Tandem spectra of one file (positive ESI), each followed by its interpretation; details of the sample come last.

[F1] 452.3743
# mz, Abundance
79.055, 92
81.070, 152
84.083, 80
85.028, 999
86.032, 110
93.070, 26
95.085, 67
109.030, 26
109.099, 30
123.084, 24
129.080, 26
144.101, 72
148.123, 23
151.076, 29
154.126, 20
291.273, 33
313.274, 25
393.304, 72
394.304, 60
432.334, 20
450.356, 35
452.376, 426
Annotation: Fragments are those of a acylcarnitine. Mass fits CAR 20:2, C27H49NO4, as [M+H]+. tR 3.2 min.

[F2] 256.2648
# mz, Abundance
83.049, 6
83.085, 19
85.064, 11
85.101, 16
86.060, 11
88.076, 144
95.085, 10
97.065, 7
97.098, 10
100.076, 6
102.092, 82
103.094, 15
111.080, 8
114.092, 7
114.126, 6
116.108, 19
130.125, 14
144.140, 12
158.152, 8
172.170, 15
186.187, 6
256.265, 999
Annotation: [M+H]+ of C16H33NO. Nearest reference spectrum Palmitamide, CCCCCCCCCCCCCCCC(N)=O; the fit is partial, so an isomer is as likely. Chain isomers are possible. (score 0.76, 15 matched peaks). tR 3.7 min.

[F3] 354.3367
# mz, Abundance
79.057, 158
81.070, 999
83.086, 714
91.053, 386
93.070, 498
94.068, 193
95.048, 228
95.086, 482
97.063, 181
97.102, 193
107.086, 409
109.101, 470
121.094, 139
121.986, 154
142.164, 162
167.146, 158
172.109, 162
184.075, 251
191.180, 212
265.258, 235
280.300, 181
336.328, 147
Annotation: Tentative composition C22H44NO2+. tR 3.9 min.

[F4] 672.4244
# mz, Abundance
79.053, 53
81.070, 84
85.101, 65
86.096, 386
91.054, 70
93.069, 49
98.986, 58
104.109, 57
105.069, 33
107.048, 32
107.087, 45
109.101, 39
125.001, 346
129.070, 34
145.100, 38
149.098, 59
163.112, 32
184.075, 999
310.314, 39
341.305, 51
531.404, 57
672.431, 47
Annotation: Ion formula C35H63NO9P+; adduct and structure open. tR 3.9 min.

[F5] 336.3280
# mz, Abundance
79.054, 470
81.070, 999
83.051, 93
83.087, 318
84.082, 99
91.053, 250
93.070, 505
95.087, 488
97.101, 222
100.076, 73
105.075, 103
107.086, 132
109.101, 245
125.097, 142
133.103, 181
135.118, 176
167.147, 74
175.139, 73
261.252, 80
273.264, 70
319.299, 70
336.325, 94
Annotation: Ion formula C22H42NO+; adduct and structure open. tR 4.4 min.

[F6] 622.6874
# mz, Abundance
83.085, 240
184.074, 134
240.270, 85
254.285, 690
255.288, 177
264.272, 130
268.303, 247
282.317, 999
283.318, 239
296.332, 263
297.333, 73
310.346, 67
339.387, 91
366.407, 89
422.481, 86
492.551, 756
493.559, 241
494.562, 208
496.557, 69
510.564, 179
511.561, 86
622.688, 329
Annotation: Ion formula C42H88NO+; adduct and structure open. tR 8.4 min.

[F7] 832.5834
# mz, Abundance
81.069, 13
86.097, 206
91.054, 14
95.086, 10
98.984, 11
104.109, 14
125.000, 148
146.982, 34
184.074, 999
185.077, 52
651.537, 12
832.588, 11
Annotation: Ion C48H83NO8P+, likely [M+H]+ of C48H82NO8P; structure open. Likely class: Glycerophospholipids. tR 8.7 min.

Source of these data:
Sample origin: Mus musculus
Instrument: maXis
Preparation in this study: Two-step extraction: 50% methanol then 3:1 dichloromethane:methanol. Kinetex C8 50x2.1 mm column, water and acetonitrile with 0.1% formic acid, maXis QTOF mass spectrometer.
Material: heart tissue
Health: uninfected control
Data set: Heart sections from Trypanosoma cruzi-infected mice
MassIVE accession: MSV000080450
